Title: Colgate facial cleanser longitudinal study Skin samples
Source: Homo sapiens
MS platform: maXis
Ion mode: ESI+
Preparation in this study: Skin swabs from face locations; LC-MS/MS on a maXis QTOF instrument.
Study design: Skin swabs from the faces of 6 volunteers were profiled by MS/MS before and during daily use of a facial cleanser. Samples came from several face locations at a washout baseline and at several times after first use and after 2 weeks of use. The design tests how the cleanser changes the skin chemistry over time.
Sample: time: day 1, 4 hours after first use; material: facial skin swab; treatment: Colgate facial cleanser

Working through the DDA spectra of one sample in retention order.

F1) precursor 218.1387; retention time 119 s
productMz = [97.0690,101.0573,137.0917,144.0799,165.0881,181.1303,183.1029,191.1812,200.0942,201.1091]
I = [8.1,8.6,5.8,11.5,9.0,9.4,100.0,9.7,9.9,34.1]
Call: The ion is C10H20NO4+. (p = 0.97).
Assigned peaks: m/z 183.1029 C10H15O3+

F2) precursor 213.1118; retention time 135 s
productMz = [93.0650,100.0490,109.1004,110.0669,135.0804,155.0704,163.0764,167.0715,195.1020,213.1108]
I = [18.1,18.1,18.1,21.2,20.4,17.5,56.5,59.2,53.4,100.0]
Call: The ion is C11H17O4+. (p = 0.99).
Assigned peaks: m/z 213.1108 C11H17O4+ (precursor) | m/z 195.1020 C11H15O3+ | m/z 167.0715 C9H11O3+ | m/z 163.0764 C10H11O2+ | m/z 155.0704 C8H11O3+ | m/z 135.0804 C9H11O+ | m/z 109.1004 C8H13+
Ranked candidates for C11H16O4 [M+H]+: 4-(3-hydroxypropyl)-2,6-dimethoxyphenol, COc1cc(CCCO)cc(OC)c1O 17% | Xylapyrone C, COc1cc(CCCCCO)oc(=O)c1 4% | CCC(O)c1cc(OC)c(O)c(OC)c1 4% | none of these 75%

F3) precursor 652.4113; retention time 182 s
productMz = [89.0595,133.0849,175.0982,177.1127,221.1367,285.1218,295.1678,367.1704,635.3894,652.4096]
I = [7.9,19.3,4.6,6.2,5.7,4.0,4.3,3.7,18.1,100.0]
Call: The ion is C28H62NO15+. (p = 0.96).
Assigned peaks: m/z 652.4096 C28H62NO15+ (precursor) | m/z 635.3894 C28H59O15+ | m/z 295.1678 C20H23O2+ | m/z 221.1367 C10H21O5+ | m/z 177.1127 C8H17O4+ | m/z 133.0849 C6H13O3+ | m/z 89.0595 C4H9O2+

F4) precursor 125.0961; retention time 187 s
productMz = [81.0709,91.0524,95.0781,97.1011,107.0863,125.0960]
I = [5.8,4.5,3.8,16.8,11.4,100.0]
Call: The ion is C8H13O+. Possibly formed in the source. (p = 1.00).
Assigned peaks: m/z 125.0960 C8H13O+ (precursor) | m/z 107.0863 C8H11+ | m/z 97.1011 C7H13+ | m/z 81.0709 C6H9+

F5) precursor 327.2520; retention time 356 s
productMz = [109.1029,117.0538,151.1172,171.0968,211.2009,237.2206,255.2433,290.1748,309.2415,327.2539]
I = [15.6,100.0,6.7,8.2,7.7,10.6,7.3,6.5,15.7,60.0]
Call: The ion is C19H35O4+. (p = 0.91).
Assigned peaks: m/z 327.2539 C19H35O4+ (precursor) | m/z 309.2415 C19H33O3+ | m/z 237.2206 C16H29O+ | m/z 117.0538 C5H9O3+

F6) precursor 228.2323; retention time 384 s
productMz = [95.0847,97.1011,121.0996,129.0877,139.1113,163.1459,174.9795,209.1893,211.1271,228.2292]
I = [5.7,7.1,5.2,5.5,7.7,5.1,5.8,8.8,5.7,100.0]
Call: Unknown.

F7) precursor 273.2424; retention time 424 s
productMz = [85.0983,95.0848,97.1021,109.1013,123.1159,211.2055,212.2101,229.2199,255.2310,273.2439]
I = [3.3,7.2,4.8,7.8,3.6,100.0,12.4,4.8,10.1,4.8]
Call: Likely formula C16H32O3 ([M+H]+, ion C16H33O3+). Likely class: Organooxygen compounds. (p = 0.98).
Assigned peaks: m/z 273.2439 C16H33O3+ (precursor) | m/z 255.2310 C16H31O2+ | m/z 211.2055 C14H27O+ | m/z 109.1013 C8H13+ | m/z 97.1021 C7H13+ | m/z 95.0848 C7H11+
Ranked candidates for C16H32O3 [M+H]+: 1-(2-hydroxyethoxy)tetradecan-3-one, CCCCCCCCCCCC(=O)CCOCCO 17% | 2-hydroxyethyl tetradecanoate, CCCCCCCCCCCCCC(=O)OCCO 3% | none of these 80%

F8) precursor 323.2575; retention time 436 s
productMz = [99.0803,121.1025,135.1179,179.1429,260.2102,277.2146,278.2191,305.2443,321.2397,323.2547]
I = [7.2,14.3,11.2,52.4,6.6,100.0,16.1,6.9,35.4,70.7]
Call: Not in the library, but it fragments like FA 18:3;O offset by +28.0313 = +C2H4. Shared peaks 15, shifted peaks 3. So [M+H]+ of C20H34O3. The link is tentative.
Assigned peaks: m/z 323.2547 C20H35O3+ (precursor) | m/z 277.2146 C18H29O2+ | m/z 179.1429 C12H19O+ | m/z 135.1179 C10H15+ | m/z 121.1025 C9H13+ | m/z 99.0803 C6H11O+

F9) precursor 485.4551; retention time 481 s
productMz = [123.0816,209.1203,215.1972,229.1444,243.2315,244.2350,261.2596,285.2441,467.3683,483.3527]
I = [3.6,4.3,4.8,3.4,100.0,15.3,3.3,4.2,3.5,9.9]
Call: The ion is C30H61O4+. (p = 0.92).
Assigned peaks: m/z 285.2441 C17H33O3+ | m/z 243.2315 C15H31O2+

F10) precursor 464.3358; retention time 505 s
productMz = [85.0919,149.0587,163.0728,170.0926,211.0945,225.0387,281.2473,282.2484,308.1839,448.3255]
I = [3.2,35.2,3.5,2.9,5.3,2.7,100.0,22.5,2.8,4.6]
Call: Likely formula C27H42O5 ([M+NH4]+, ion C27H46NO5+). Likely class: Benzene and substituted derivatives. (p = 0.91).
Assigned peaks: m/z 281.2473 C18H33O2+ | m/z 149.0587 C9H9O2+
Ranked candidates for C27H42O5 [M+NH4]+: CCCCCCC=CCCCCCCCC(=O)OCCOCCOC(=O)c1ccccc1 (in silico) 22% | none of these 78%

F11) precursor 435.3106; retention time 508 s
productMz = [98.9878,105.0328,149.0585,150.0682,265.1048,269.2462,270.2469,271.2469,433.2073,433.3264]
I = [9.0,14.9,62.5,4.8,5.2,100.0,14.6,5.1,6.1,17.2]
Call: Likely formula C26H42O5 ([M+H]+, ion C26H43O5+). (p = 0.92).
Assigned peaks: m/z 269.2462 C17H33O2+ | m/z 265.1048 C14H17O5+ | m/z 149.0585 C9H9O2+ | m/z 105.0328 C7H5O+
Ranked candidates for C26H42O5 [M+H]+: CCCCCCCCCCCCCCC(=O)OCCOCCOC(=O)c1ccccc1 (in silico) 16% | none of these 84%
